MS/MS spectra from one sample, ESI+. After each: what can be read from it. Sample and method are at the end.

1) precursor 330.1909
strong (>30%): 109.0652 [C7H9O+] 169.0860 [C9H13O3+] 185.0809 [C9H13O4+]
medium (5-30%): 111.0444 [C6H7O2+] 113.0600 [C6H9O2+] 123.0806 253.1434 [C14H21O4+ (C2H7NO2 lost)] 263.1278 [C15H19O4+ (CH9NO2 lost)] 295.1540 [C16H23O5+ (H2O + NH3 lost)] 313.1642 [C16H25O6+ (NH3 lost)]
ID: Likely formula C16H24O6 ([M+NH4]+, ion C16H28NO6+). Observed at 6.5 min.

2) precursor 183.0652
strong (>30%): 151.0389 [C8H7O3+ (CH4O lost)]
medium (5-30%): 109.0287 [C6H5O2+ (C3H6O2 lost)] 113.0599 [C6H9O2+ (C3H2O2 lost)] 123.0806 137.0961 183.0651 [C9H11O4+ precursor]
weak (<5%): 95.0859 109.0650 [C7H9O+ (C2H2O3 lost)] 109.1014
ID: Composition C9H11O4+; not identified further. Observed at 6.5 min.

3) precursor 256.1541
strong (>30%): 179.1066 [C11H15O2+ (C2H7NO2 lost)]
medium (5-30%): 161.0960 [C11H13O+ (C2H9NO3 lost)] 163.0753 [C10H11O2+ (C3H11NO2 lost)] 181.0858 [C10H13O3+ (C3H9NO lost)] 203.1065 [C13H15O2+ (2 H2O + NH3 lost)] 221.1171 [C13H17O3+ (H2O + NH3 lost)] 239.1276 [C13H19O4+ (NH3 lost)]
weak (<5%): 109.1015 [C8H13+] 133.1012 137.0960
ID: Composition C13H22NO4+; not identified further. Observed at 6.6 min.

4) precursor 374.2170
strong (>30%): 97.0652 [C6H9O+] 109.0651 [C7H9O+] 113.0600 [C6H9O2+] 115.0756 [C6H11O2+] 123.0806 169.0860 [C9H13O3+] 195.1016 [C11H15O3+] 213.1118 [C11H17O4+] 279.1226 [C15H19O5+ (C3H13NO2 lost)] 325.1284
ID: Composition C18H32NO7+; not identified further. Another ion of the same compound would help confirm this. Observed at 6.6 min.

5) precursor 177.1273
strong (>30%): 93.0704 [C7H9+ (C5H8O lost)] 107.0859 [C8H11+ (C4H6O lost)] 119.0857 [C9H11+ (C3H6O lost)] 120.9866 121.1014 131.0856 [C10H11+ (C2H6O lost)] 135.1169 [C10H15+ (C2H2O lost)] 149.0961 [C10H13O+ (C2H4 lost)] 159.1169 [C12H15+ (H2O lost)] 177.1273 [C12H17O+ precursor]
ID: Composition C12H17O+; not identified further. Observed at 6.7 min.

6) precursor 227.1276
strong (>30%): 107.0859 [C8H11+] 121.1014 123.0806 149.0961 [C10H13O+ (C2H6O3 lost)] 177.0910 [C11H13O2+ (CH6O2 lost)] 195.1016 [C11H15O3+ (CH4O lost)]
medium (5-30%): 109.0651 [C7H9O+] 135.0805 [C9H11O+ (C3H8O3 lost)] 167.1067 [C10H15O2+ (C2H4O2 lost)] 183.1015
ID: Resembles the [M+H]+ spectrum of Methyl jasmonate (CCC=CCC1C(=O)CCC1CC(=O)OC, m/z 225.1485); the precursor differs by +O -CH2. 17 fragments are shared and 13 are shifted. Likely C12H18O4, observed as [M+H]+. The formula is firmer than the structure. Observed at 6.7 min.

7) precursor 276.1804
strong (>30%): 163.1116 [C11H15O+] 169.0858 181.1222 [C11H17O2+ (C2H9NO3 lost)] 183.1015 [C10H15O3+ (C3H11NO2 lost)] 191.1065 [C12H15O2+ (CH11NO3 lost)] 227.1275 [C12H19O4+ (CH7NO lost)]
medium (5-30%): 135.1168 [C10H15+] 139.1116 [C9H15O+] 199.1327 [C11H19O3+ (C2H7NO2 lost)] 209.1171 [C12H17O3+ (CH9NO2 lost)]
ID: Composition C13H26NO5+; not identified further. Observed at 6.8 min.

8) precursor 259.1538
strong (>30%): 135.1169 [C10H15+] 139.1118 [C9H15O+] 163.1117 [C11H15O+ (C2H8O4 lost)] 169.0859 [C9H13O3+ (C4H10O2 lost)] 181.1223 [C11H17O2+ (C2H6O3 lost)] 183.1017 [C10H15O3+ (C3H8O2 lost)] 191.1066 [C12H15O2+ (CH8O3 lost)] 227.1275 [C12H19O4+ (CH4O lost)]
medium (5-30%): 121.1014 145.1012 [C11H13+]
ID: Composition C13H23O5+; not identified further. Observed at 6.9 min.

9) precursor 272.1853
strong (>30%): 191.1430 [C13H19O+ (CH7NO3 lost)] 201.1273 [C14H17O+ (H9NO3 lost)] 209.1535 [C13H21O2+ (CH5NO2 lost)] 219.1379 [C14H19O2+ (2 H2O + NH3 lost)] 237.1483 [C14H21O3+ (H2O + NH3 lost)] 255.1589 [C14H23O4+ (NH3 lost)]
medium (5-30%): 133.1012 173.1325 [C13H17+ (CH9NO4 lost)] 177.0910 205.0859
ID: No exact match. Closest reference: Isolactarorufin, CC1(C)CC2C(C1)C(C)(O)C13CC1(COC3=O)C2O ([M+NH4]+ 284.1856), shifted by -12.0000 (-C). 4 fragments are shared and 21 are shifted. Formula C14H22O4, [M+NH4]+. Treat the relationship as a lead only. Observed at 6.9 min.

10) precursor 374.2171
strong (>30%): 97.0652 [C6H9O+] 99.0444 [C5H7O2+] 109.0651 [C7H9O+] 111.0807 [C7H11O+] 113.0600 [C6H9O2+] 123.0806 139.0753 [C8H11O2+] 169.0859 [C9H13O3+] 325.1297 357.1928
ID: Likely formula C18H28O7 ([M+NH4]+, ion C18H32NO7+). Observed at 7.0 min.

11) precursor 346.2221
strong (>30%): 85.0653 [C5H9O+] 101.0601 [C5H9O2+] 107.0859 [C8H11+] 169.0859 [C9H13O3+]
medium (5-30%): 97.0652 [C6H9O+] 109.0651 [C7H9O+] 109.1015 [C8H13+] 111.0808 [C7H11O+] 125.0962 [C8H13O+] 129.0911 [C7H13O2+]
ID: Composition C17H32NO6+; not identified further. Observed at 7.0 min.

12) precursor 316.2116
strong (>30%): 109.1014 [C8H13+] 137.0960 155.1065 [C9H15O2+] 193.1586 [C13H21O+] 235.1690 [C15H23O2+ (CH7NO3 lost)] 245.1534 [C16H21O2+ (H9NO3 lost)] 253.1796 [C15H25O3+ (CH5NO2 lost)] 263.1639 [C16H23O3+ (2 H2O + NH3 lost)] 281.1746 [C16H25O4+ (H2O + NH3 lost)] 299.1849 [C16H27O5+ (NH3 lost)]
ID: Composition C16H30NO5+; not identified further. Observed at 7.1 min.

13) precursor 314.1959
strong (>30%): 99.0444 [C5H7O2+] 179.1066 [C11H15O2+]
medium (5-30%): 93.0703 [C7H9+] 97.0652 [C6H9O+] 107.0858 [C8H11+] 121.0649 [C8H9O+] 123.0806 237.1483 [C14H21O3+ (C2H7NO2 lost)] 279.1584 [C16H23O4+ (H2O + NH3 lost)] 297.1688
ID: Composition C16H28NO5+; not identified further. Observed at 7.2 min.

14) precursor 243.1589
strong (>30%): 121.1013 161.1323 [C12H17+ (CH6O4 lost)] 179.1429 [C12H19O+ (CH2O2 + H2O lost)] 207.1378 [C13H19O2+ (2 H2O lost)] 243.1587 [C13H23O4+ precursor]
medium (5-30%): 105.0702 [C8H9+] 107.0858 [C8H11+] 113.0599 [C6H9O2+] 119.0857 [C9H11+] 123.1169 [C9H15+]
ID: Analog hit: Dodecanedioic acid | O=C(O)CCCCCCCCCCC(=O)O | [M+H]+ | delta +12.0000 | +C. (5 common, 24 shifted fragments) So [M+H]+ of C13H22O4. The formula is firmer than the structure. Observed at 7.2 min.

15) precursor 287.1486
strong (>30%): 103.0393 [C4H7O3+] 107.0858 [C8H11+] 109.1014 [C8H13+] 125.0962 [C8H13O+] 153.0909 [C9H13O2+] 185.1171 [C10H17O3+]
medium (5-30%): 111.0807 [C7H11O+] 117.0548 [C5H9O3+] 135.0804 [C9H11O+] 139.0753 [C8H11O2+]
ID: Composition C14H23O6+; not identified further. Observed at 7.3 min.

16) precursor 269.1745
strong (>30%): 107.0858 [C8H11+] 109.0651 [C7H9O+] 109.1015 [C8H13+] 113.0600 121.1013 123.0806 123.1170 [C9H15+] 125.0962 [C8H13O+] 149.0961 [C10H13O+] 191.1066 [C12H15O2+ (C3H10O2 lost)]
ID: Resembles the [M+H-H2O]+ spectrum of artemisinin (CC1CCC2C(C)C(=O)OC3OC4(C)CCC1C32OO4, m/z 265.1434); the precursor differs by +H4. (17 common, 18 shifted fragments) That gives C15H25O4+. Treat the relationship as a lead only. Observed at 7.3 min.

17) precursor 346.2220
strong (>30%): 85.0653 [C5H9O+] 107.0859 [C8H11+]
medium (5-30%): 97.0652 [C6H9O+] 101.0601 [C5H9O2+] 109.0651 [C7H9O+] 109.1015 [C8H13+] 113.0600 [C6H9O2+] 123.0806 125.0962 [C8H13O+] 167.1065 [C10H15O2+]
ID: Composition C17H32NO6+; not identified further. Observed at 7.4 min.

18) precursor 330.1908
strong (>30%): 127.0754 [C7H11O2+] 169.0858 [C9H13O3+]
medium (5-30%): 95.0495 [C6H7O+] 109.0650 [C7H9O+] 137.0596 [C8H9O2+] 217.1222 [C14H17O2+]
weak (<5%): 123.0806 235.1326 [C14H19O3+ (C2H9NO3 lost)] 263.1273 [C15H19O4+ (CH9NO2 lost)] 281.1384 [C15H21O5+ (CH7NO lost)]
ID: Likely formula C16H24O6 ([M+NH4]+, ion C16H28NO6+). Observed at 7.4 min.

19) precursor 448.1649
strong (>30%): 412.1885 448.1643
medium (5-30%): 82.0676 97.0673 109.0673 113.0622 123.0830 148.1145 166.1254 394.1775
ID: Unassigned. Observed at 7.4 min.

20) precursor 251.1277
strong (>30%): 163.1116 [C11H15O+ (C3H4O3 lost)] 177.0909 [C11H13O2+ (C3H6O2 lost)] 191.1066 [C12H15O2+ (C2H4O2 lost)] 205.1222 [C13H17O2+ (CH2O2 lost)] 251.1258 [C14H19O4+ precursor]
medium (5-30%): 145.1011 [C11H13+] 149.0960 [C10H13O+] 159.1167 [C12H15+ (C2H4O4 lost)] 187.1117 [C13H15O+ (CH2O2 + H2O lost)] 233.1170 [C14H17O3+ (H2O lost)]
ID: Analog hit: a known compound | CC(C(=O)O)=C1CCC2(C)CCC(=O)C(C)C2C1=O | [M+H]+ | delta -14.0157 | -CH2. (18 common, 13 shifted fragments) Likely C14H18O4, observed as [M+H]+. The link is tentative. Observed at 7.5 min.

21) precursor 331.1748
strong (>30%): 95.0496 [C6H7O+] 109.1014 [C8H13+] 117.0548 [C5H9O3+] 129.0910 [C7H13O2+] 137.0960 139.0753 [C8H11O2+] 161.0960 [C11H13O+] 179.1065 [C11H15O2+] 211.1323 [C12H19O3+]
medium (5-30%): 103.0393 [C4H7O3+]
ID: Likely formula C16H26O7 ([M+H]+, ion C16H27O7+). Observed at 7.5 min.

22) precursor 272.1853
strong (>30%): 97.0652 [C6H9O+] 99.0444 [C5H7O2+]
medium (5-30%): 95.0860 [C7H11+] 115.0755 [C6H11O2+] 157.0858 [C8H13O3+]
weak (<5%): 101.0600 [C5H9O2+] 123.0805
ID: Composition C14H26NO4+; not identified further. Observed at 7.6 min.

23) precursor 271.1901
strong (>30%): 109.1014 [C8H13+] 149.1324 [C11H17+]
medium (5-30%): 83.0861 [C6H11+] 95.0859 [C7H11+] 107.0858 [C8H11+] 115.0755 119.0857 [C9H11+] 189.1636 [C14H21+ (CH6O4 lost)] 217.1586 [C15H21O+ (3 H2O lost)] 253.1796 [C15H25O3+ (H2O lost)]
ID: Level 3: related to the [M+H]+ ion of Verrucarol, CC1=CC2OC3CC(O)C(C)(C2(CO)CC1)C31CO1, with +H4 (+4.0313 Da). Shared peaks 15, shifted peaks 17. That gives C15H26O4 ([M+H]+). The link is tentative. Observed at 7.6 min.

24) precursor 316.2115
strong (>30%): 97.0652 [C6H9O+] 99.0444 [C5H7O2+] 101.0600 [C5H9O2+] 123.0805 127.0390 [C6H7O3+] 167.0701 [C9H11O3+] 221.1533 [C14H21O2+ (C2H9NO3 lost)]
medium (5-30%): 95.0859 [C7H11+] 99.0808 [C6H11O+] 113.0599 [C6H9O2+]
ID: Likely formula C16H26O5 ([M+NH4]+, ion C16H30NO5+). Observed at 7.6 min.

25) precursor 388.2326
strong (>30%): 97.0652 [C6H9O+] 99.0808 [C6H11O+] 109.0651 [C7H9O+] 111.0807 [C7H11O+] 113.0599 [C6H9O2+] 115.0755 [C6H11O2+] 123.0806 127.0754 [C7H11O2+] 169.0859 [C9H13O3+] 371.2075 [C19H31O7+ (NH3 lost)]
ID: Likely formula C19H30O7 ([M+NH4]+, ion C19H34NO7+). Observed at 7.6 min.

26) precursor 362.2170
strong (>30%): 97.0652 [C6H9O+] 101.0601 [C5H9O2+] 113.0600 [C6H9O2+] 127.0755 [C7H11O2+]
medium (5-30%): 81.0705 [C6H9+] 99.0445 [C5H7O2+] 109.0651 [C7H9O+] 111.0807 [C7H11O+] 115.0756 [C6H11O2+] 344.2401
ID: Likely formula C17H28O7 ([M+NH4]+, ion C17H32NO7+). Observed at 7.7 min.

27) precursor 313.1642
strong (>30%): 95.0496 [C6H7O+] 109.0651 [C7H9O+] 127.0754 [C7H11O2+] 169.0859 [C9H13O3+]
medium (5-30%): 107.0859 [C8H11+] 111.0443 [C6H7O2+] 115.0756 [C6H11O2+] 121.1013 123.0806 135.0805 [C9H11O+]
ID: Composition C16H25O6+; not identified further. Observed at 7.8 min.

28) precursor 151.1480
strong (>30%): 95.0860 [C7H11+ (C4H8 lost)] 109.1015 [C8H13+ (C3H6 lost)]
medium (5-30%): 81.0704 [C6H9+ (C5H10 lost)] 123.1170 [C9H15+ (C2H4 lost)] 151.1481 [C11H19+ precursor]
weak (<5%): 93.0703 107.0858 109.0651
ID: Composition C11H19+; not identified further. Observed at 7.8 min.

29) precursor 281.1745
strong (>30%): 107.0858 [C8H11+] 109.1014 [C8H13+] 121.1013 123.0806 127.0754 [C7H11O2+] 133.1011 177.1273 [C12H17O+] 205.1223 [C13H17O2+ (C3H8O2 lost)] 263.1639 [C16H23O3+ (H2O lost)] 281.1736 [C16H25O4+ precursor]
ID: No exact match. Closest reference: 5-hydroxyculmorin, CC1(C)C(O)CCC2(C)C3C(O)CC2(C)C(O)C31 ([M+H-H2O]+ 237.1849), shifted by +43.9898 (+CO2). (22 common, 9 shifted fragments) That gives C16H25O4+. The formula is firmer than the structure. Observed at 7.8 min.

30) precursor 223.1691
strong (>30%): 107.0859 [C8H11+] 109.1015 [C8H13+] 121.1014 149.1325 [C11H17+ (C3H6O2 lost)] 163.1117 [C11H15O+ (C3H8O lost)] 191.1067
medium (5-30%): 95.0860 [C7H11+] 145.1012 [C11H13+ (C3H10O2 lost)] 149.0234 149.0962 [C10H13O+ (C4H10O lost)]
ID: Composition C14H23O2+; not identified further. Observed at 7.9 min.

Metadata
Source given for the study: environmental samples
MS platform: Q Exactive
Preparation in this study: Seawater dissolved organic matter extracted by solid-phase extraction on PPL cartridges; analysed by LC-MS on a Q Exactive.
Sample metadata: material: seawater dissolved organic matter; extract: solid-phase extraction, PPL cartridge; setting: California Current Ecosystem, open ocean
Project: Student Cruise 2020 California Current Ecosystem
